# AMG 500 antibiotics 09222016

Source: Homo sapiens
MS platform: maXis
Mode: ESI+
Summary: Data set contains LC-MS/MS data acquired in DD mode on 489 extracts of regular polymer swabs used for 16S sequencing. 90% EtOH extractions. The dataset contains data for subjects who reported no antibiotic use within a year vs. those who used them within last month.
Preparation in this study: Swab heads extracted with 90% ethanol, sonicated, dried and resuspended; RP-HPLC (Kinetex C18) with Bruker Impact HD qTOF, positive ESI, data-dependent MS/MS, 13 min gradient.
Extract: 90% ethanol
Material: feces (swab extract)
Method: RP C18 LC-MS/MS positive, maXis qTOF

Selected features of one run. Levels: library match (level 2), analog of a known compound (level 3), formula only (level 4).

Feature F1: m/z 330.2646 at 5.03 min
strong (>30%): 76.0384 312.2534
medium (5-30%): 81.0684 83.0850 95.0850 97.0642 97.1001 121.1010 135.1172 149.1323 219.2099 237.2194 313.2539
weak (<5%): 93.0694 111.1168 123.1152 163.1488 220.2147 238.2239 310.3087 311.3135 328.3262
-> [M+H]+ of 3-hydroxyhexadecanoyl glycine (C18H35NO4); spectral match. CCCCCCCCCCCCCC(O)CC(=O)NCC(=O)O Branching and double-bond position are not determined by this spectrum.
Fragment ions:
- 76.0384 = C2H6NO2+
- 83.0850 = C6H11+
- 93.0694 = C7H9+
- 95.0850 = C7H11+
- 97.0642 = C6H9O+
- 97.1001 = C7H13+
- 111.1168 = C8H15+
- 121.1010 = C9H13+
- 135.1172 = C10H15+
- 149.1323 = C11H17+
- 219.2099 = C16H27+
- 312.2534 = C18H34NO3+

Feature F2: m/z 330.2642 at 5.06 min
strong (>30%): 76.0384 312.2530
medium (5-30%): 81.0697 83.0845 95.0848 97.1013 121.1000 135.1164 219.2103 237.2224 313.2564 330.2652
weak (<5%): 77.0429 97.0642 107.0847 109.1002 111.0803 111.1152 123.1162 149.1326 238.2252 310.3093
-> [M+H]+ of 3-hydroxyhexadecanoyl glycine (C18H35NO4); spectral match. CCCCCCCCCCCCCC(O)CC(=O)NCC(=O)O Chain, branch and double-bond positions are not determined. Belongs to Organic acids and derivatives / Carboxylic acids and derivatives.
Fragment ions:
- 76.0384 = C2H6NO2+
- 81.0697 = C6H9+
- 83.0845 = C6H11+
- 95.0848 = C7H11+
- 97.0642 = C6H9O+
- 97.1013 = C7H13+
- 107.0847 = C8H11+
- 109.1002 = C8H13+
- 111.0803 = C7H11O+
- 121.1000 = C9H13+
- 123.1162 = C9H15+
- 135.1164 = C10H15+
- 149.1326 = C11H17+
- 219.2103 = C16H27+
- 312.2530 = C18H34NO3+
- 330.2652 = precursor

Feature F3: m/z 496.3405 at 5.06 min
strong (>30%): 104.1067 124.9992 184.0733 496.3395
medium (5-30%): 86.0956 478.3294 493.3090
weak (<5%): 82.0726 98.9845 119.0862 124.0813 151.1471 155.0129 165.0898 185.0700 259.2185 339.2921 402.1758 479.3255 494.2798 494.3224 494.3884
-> Level 3: LPC 16:0 | C24H50NO7P | [M+H]+.
Fragment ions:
- 86.0956 = C5H12N+
- 104.1067 = C5H14NO+
- 124.9992 = C2H6O4P+
- 184.0733 = C5H15NO4P+
- 496.3395 = precursor

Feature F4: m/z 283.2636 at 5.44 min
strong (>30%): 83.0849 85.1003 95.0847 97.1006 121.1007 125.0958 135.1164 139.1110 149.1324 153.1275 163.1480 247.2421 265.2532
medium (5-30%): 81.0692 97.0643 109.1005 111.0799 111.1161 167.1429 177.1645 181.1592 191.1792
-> The ion is C18H35O2+.
Fragment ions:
- 81.0692 = C6H9+
- 83.0849 = C6H11+
- 85.1003 = C6H13+
- 95.0847 = C7H11+
- 97.0643 = C6H9O+
- 97.1006 = C7H13+
- 109.1005 = C8H13+
- 111.0799 = C7H11O+
- 111.1161 = C8H15+
- 121.1007 = C9H13+
- 125.0958 = C8H13O+
- 135.1164 = C10H15+
- 139.1110 = C9H15O+
- 149.1324 = C11H17+
- 153.1275 = C10H17O+
- 167.1429 = C11H19O+
- 247.2421 = C18H31+

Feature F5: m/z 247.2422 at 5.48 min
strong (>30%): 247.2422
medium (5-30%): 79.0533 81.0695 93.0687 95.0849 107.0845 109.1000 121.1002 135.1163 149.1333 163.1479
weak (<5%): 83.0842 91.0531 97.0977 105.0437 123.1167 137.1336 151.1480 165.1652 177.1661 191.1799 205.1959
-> The ion is C18H31+.
Fragment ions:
- 79.0533 = C6H7+
- 81.0695 = C6H9+
- 91.0531 = C7H7+
- 93.0687 = C7H9+
- 95.0849 = C7H11+
- 107.0845 = C8H11+
- 109.1000 = C8H13+
- 121.1002 = C9H13+
- 123.1167 = C9H15+
- 135.1163 = C10H15+
- 151.1480 = C11H19+
- 163.1479 = C12H19+
- 247.2422 = precursor

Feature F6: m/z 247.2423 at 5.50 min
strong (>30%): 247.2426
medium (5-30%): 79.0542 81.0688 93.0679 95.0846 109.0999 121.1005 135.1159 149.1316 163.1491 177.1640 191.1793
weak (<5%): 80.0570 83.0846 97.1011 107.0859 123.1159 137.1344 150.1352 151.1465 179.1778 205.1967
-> The ion is C18H31+.
Fragment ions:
- 79.0542 = C6H7+
- 81.0688 = C6H9+
- 83.0846 = C6H11+
- 95.0846 = C7H11+
- 97.1011 = C7H13+
- 107.0859 = C8H11+
- 109.0999 = C8H13+
- 121.1005 = C9H13+
- 123.1159 = C9H15+
- 135.1159 = C10H15+
- 149.1316 = C11H17+
- 177.1640 = C13H21+
- 191.1793 = C14H23+
- 247.2426 = precursor

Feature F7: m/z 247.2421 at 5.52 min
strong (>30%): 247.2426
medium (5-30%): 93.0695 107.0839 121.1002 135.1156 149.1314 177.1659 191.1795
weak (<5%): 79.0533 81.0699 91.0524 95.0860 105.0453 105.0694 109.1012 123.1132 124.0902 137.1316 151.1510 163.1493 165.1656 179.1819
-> The ion is C18H31+. This ion alone may not settle the call.
Fragment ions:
- 79.0533 = C6H7+
- 81.0699 = C6H9+
- 93.0695 = C7H9+
- 95.0860 = C7H11+
- 105.0694 = C8H9+
- 109.1012 = C8H13+
- 121.1002 = C9H13+
- 135.1156 = C10H15+
- 137.1316 = C10H17+
- 149.1314 = C11H17+
- 191.1795 = C14H23+
- 247.2426 = precursor

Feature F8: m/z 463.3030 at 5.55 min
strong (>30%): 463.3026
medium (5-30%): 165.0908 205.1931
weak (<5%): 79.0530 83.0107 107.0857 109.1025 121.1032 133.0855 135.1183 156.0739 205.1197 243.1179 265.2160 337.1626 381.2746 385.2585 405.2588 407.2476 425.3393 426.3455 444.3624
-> Ion C25H44NaO6+, likely [M+Na]+ of C25H44O6; structure open. This ion alone may not settle the call.
Fragment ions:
- 79.0530 = C6H7+
- 83.0107 = C2H4NaO2+
- 107.0857 = C8H11+
- 165.0908 = C10H13O2+
- 205.1197 = C11H18NaO2+
- 265.2160 = C17H29O2+
- 385.2585 = C21H37O6+
- 405.2588 = C22H38NaO5+
- 463.3026 = precursor

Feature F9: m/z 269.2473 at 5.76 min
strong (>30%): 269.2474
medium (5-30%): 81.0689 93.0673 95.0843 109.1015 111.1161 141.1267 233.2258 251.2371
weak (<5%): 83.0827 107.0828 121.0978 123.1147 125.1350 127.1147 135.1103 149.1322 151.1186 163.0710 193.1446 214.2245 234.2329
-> The ion is C17H33O2+.
Fragment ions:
- 81.0689 = C6H9+
- 95.0843 = C7H11+
- 109.1015 = C8H13+
- 111.1161 = C8H15+
- 141.1267 = C9H17O+
- 233.2258 = C17H29+
- 269.2474 = precursor

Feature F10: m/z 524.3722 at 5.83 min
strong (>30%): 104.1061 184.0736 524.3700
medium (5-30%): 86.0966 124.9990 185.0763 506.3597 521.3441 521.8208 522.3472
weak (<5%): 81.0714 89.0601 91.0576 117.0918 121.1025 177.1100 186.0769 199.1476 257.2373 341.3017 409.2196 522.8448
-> lysophosphatidylcholine; LPC 18:0; C26H54NO7P; [M+H]+.
Fragment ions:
- 86.0966 = C5H12N+
- 104.1061 = C5H14NO+
- 124.9990 = C2H6O4P+
- 184.0736 = C5H15NO4P+
- 506.3597 = C26H53NO6P+
- 524.3700 = precursor

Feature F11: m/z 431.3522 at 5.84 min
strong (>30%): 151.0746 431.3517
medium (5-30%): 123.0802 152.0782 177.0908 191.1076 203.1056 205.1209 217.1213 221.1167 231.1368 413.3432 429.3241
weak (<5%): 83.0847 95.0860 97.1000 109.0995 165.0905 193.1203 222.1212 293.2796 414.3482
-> The ion is C28H47O3+. Class: Prenol lipids.
Fragment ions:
- 123.0802 = C8H11O+
- 151.0746 = C9H11O2+
- 177.0908 = C11H13O2+
- 203.1056 = C13H15O2+
- 205.1209 = C13H17O2+
- 217.1213 = C14H17O2+
- 221.1167 = C13H17O3+
- 231.1368 = C15H19O2+
- 431.3517 = precursor

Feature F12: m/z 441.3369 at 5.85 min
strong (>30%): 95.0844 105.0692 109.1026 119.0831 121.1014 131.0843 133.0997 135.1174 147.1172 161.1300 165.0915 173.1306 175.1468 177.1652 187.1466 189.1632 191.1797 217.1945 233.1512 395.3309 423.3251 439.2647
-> The ion is C29H45O3+.
Fragment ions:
- 95.0844 = C7H11+
- 105.0692 = C8H9+
- 121.1014 = C9H13+
- 131.0843 = C10H11+
- 133.0997 = C10H13+
- 147.1172 = C11H15+
- 175.1468 = C13H19+
- 187.1466 = C14H19+
- 189.1632 = C14H21+
- 191.1797 = C14H23+
- 217.1945 = C16H25+
- 395.3309 = C28H43O+
- 423.3251 = C29H43O2+

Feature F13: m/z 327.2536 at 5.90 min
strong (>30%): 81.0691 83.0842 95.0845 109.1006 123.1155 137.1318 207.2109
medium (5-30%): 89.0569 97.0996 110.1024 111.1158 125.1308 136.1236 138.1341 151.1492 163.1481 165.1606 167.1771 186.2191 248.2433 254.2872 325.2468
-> The ion is C19H35O4+.
Fragment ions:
- 81.0691 = C6H9+
- 95.0845 = C7H11+
- 109.1006 = C8H13+
- 111.1158 = C8H15+
- 123.1155 = C9H15+
- 137.1318 = C10H17+
- 163.1481 = C12H19+
- 207.2109 = C15H27+

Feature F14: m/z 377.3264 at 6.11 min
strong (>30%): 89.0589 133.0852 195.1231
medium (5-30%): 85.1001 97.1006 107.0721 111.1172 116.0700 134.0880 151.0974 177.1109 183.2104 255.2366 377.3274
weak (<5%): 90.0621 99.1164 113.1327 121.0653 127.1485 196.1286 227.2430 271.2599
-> Ion C21H45O5+, likely [M+H]+ of C21H44O5; structure open. Class: Organooxygen compounds.
Ranked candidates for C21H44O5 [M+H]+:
- 2-[2-[2-(2-tridecoxyethoxy)ethoxy]ethoxy]ethanol, CCCCCCCCCCCCCOCCOCCOCCOCCO: 43%
- 2-[2-[2-[2-(11-methyldodecoxy)ethoxy]ethoxy]ethoxy]ethanol, CC(C)CCCCCCCCCCOCCOCCOCCOCCO: 5%
- none of these: 52%
Fragment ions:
- 85.1001 = C6H13+
- 97.1006 = C7H13+
- 99.1164 = C7H15+
- 111.1172 = C8H15+
- 127.1485 = C9H19+
- 183.2104 = C13H27+
- 377.3274 = precursor

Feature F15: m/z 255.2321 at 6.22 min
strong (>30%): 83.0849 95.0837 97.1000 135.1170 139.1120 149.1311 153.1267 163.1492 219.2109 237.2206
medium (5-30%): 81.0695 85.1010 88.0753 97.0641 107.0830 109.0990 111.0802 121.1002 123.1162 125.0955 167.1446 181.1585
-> The ion is C16H31O2+.
Fragment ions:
- 81.0695 = C6H9+
- 83.0849 = C6H11+
- 85.1010 = C6H13+
- 97.0641 = C6H9O+
- 97.1000 = C7H13+
- 111.0802 = C7H11O+
- 121.1002 = C9H13+
- 123.1162 = C9H15+
- 125.0955 = C8H13O+
- 135.1170 = C10H15+
- 139.1120 = C9H15O+
- 153.1267 = C10H17O+
- 181.1585 = C12H21O+
- 219.2109 = C16H27+
- 237.2206 = C16H29O+

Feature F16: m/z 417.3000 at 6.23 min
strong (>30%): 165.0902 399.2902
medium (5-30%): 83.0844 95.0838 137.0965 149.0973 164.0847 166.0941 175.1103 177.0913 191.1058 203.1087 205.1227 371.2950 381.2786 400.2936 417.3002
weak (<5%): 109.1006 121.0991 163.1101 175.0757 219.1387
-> Unassigned.

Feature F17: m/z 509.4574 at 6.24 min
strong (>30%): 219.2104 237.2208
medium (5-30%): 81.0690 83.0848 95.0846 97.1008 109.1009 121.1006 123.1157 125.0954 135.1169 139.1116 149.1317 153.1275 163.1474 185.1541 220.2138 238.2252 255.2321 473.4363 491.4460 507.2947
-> The ion is C32H61O4+.
Fragment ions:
- 81.0690 = C6H9+
- 83.0848 = C6H11+
- 95.0846 = C7H11+
- 97.1008 = C7H13+
- 109.1009 = C8H13+
- 121.1006 = C9H13+
- 123.1157 = C9H15+
- 125.0954 = C8H13O+
- 135.1169 = C10H15+
- 139.1116 = C9H15O+
- 149.1317 = C11H17+
- 153.1275 = C10H17O+
- 163.1474 = C12H19+
- 219.2104 = C16H27+
- 237.2208 = C16H29O+

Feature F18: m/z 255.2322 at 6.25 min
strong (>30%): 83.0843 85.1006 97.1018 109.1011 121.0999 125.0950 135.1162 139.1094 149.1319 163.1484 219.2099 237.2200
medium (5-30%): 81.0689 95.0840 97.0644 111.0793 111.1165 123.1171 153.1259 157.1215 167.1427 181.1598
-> The ion is C16H31O2+.
Fragment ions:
- 81.0689 = C6H9+
- 83.0843 = C6H11+
- 85.1006 = C6H13+
- 97.0644 = C6H9O+
- 97.1018 = C7H13+
- 109.1011 = C8H13+
- 111.0793 = C7H11O+
- 111.1165 = C8H15+
- 121.0999 = C9H13+
- 123.1171 = C9H15+
- 125.0950 = C8H13O+
- 135.1162 = C10H15+
- 157.1215 = C9H17O2+
- 167.1427 = C11H19O+
- 219.2099 = C16H27+
- 237.2200 = C16H29O+

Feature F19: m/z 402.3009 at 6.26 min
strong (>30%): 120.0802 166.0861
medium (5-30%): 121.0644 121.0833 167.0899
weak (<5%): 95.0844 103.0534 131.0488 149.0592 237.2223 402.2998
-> Ion C25H40NO3+, likely [M+H]+ of C25H39NO3; structure open. Class: Carboxylic acids and derivatives.
Fragment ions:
- 120.0802 = C8H10N+
- 121.0644 = C8H9O+
- 166.0861 = C9H12NO2+
- 402.2998 = precursor

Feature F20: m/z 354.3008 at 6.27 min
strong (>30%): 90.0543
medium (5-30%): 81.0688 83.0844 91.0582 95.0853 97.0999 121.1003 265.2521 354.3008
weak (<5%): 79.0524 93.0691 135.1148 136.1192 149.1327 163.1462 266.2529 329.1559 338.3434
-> C21H39NO3, seen as [M+H]+: FA 18:1 amide of alanine. Compound class: N-acyl amide.
Fragment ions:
- 81.0688 = C6H9+
- 83.0844 = C6H11+
- 90.0543 = C3H8NO2+
- 93.0691 = C7H9+
- 95.0853 = C7H11+
- 97.0999 = C7H13+
- 121.1003 = C9H13+
- 149.1327 = C11H17+
- 265.2521 = C18H33O+
- 354.3008 = precursor

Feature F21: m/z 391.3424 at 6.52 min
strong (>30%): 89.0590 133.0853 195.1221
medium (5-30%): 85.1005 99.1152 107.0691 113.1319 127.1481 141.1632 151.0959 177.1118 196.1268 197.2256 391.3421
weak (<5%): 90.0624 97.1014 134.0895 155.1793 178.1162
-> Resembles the [M+H]+ spectrum of 3,6,9,12-Tetraoxatetracosan-1-ol (CCCCCCCCCCCCOCCOCCOCCOCCO, m/z 363.3105); the precursor differs by +C2H4. So [M+H]+ of C22H46O5. Most simply C2H4 more (chain two carbons longer, or two methyls), position undetermined. Treat the relationship as a lead only.
Fragment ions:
- 85.1005 = C6H13+
- 97.1014 = C7H13+
- 107.0691 = C4H11O3+
- 113.1319 = C8H17+
- 127.1481 = C9H19+
- 141.1632 = C10H21+
- 151.0959 = C6H15O4+
- 195.1221 = C8H19O5+
- 197.2256 = C14H29+
- 391.3421 = precursor

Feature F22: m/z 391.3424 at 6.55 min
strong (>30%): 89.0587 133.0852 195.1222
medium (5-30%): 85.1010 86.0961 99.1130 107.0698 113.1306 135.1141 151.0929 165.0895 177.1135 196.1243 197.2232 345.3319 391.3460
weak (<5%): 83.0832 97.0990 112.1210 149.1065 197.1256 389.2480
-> Ion C22H47O5+, likely [M+H]+ of C22H46O5; structure open. Class: Organooxygen compounds.
Ranked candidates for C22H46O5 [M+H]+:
- 2-[2-[2-(2-tetradecoxyethoxy)ethoxy]ethoxy]ethanol, CCCCCCCCCCCCCCOCCOCCOCCOCCO: 48%
- none of these: 52%
Fragment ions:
- 85.1010 = C6H13+
- 107.0698 = C4H11O3+
- 195.1222 = C8H19O5+

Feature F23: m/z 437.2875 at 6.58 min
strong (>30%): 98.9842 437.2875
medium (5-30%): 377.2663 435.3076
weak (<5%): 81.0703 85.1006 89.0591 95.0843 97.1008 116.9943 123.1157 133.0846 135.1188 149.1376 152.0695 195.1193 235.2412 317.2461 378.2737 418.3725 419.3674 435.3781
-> Ion C23H42NaO6+, likely [M+Na]+ of C23H42O6; structure open.
Ranked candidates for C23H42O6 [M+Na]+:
- CCCCCCCCCCCCCCC(OC(C)=O)C(COC(C)=O)OC(C)=O (in silico): 7%
- methyl 9,10-diacetyloxyoctadecanoate, CCCCCCCCC(OC(C)=O)C(CCCCCCCC(=O)OC)OC(C)=O: 5%
- CCCCCCCCCCCCCC(CC(COC(C)=O)OC(C)=O)OC(C)=O (in silico): 3%
- none of these: 85%
Fragment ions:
- 81.0703 = C6H9+
- 85.1006 = C6H13+
- 95.0843 = C7H11+
- 123.1157 = C9H15+
- 377.2663 = C23H37O4+
- 437.2875 = precursor

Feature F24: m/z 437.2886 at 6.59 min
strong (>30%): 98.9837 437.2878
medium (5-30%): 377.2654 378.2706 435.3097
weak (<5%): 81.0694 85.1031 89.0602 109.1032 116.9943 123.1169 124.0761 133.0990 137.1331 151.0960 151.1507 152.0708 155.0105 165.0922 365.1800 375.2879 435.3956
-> Ion C23H42NaO6+, likely [M+Na]+ of C23H42O6; structure open.
Ranked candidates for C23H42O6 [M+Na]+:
- CCCCCCCCCCCCCCC(OC(C)=O)C(COC(C)=O)OC(C)=O (in silico): 7%
- methyl 9,10-diacetyloxyoctadecanoate, CCCCCCCCC(OC(C)=O)C(CCCCCCCC(=O)OC)OC(C)=O: 5%
- CCCCCCCCCCCCCC(CC(COC(C)=O)OC(C)=O)OC(C)=O (in silico): 3%
- none of these: 85%
Fragment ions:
- 81.0694 = C6H9+
- 377.2654 = C21H38NaO4+
- 437.2878 = precursor

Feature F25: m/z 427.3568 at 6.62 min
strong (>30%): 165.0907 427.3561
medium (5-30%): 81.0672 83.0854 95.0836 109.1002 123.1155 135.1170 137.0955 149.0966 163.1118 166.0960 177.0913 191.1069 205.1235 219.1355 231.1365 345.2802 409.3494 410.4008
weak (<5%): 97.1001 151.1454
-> The ion is C29H47O2+.
Ranked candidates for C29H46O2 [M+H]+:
- CC(C)=CCCC(C)=CCCC(C)CCCC1(C)CCc2c(C)c(O)c(C)c(C)c2O1: 28%
- none of these: 72%
Fragment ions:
- 83.0854 = C6H11+
- 97.1001 = C7H13+
- 109.1002 = C8H13+
- 123.1155 = C9H15+
- 135.1170 = C10H15+
- 137.0955 = C9H13O+
- 149.0966 = C10H13O+
- 163.1118 = C11H15O+
- 165.0907 = C10H13O2+
- 177.0913 = C11H13O2+
- 191.1069 = C12H15O2+
- 231.1365 = C15H19O2+
- 427.3561 = precursor
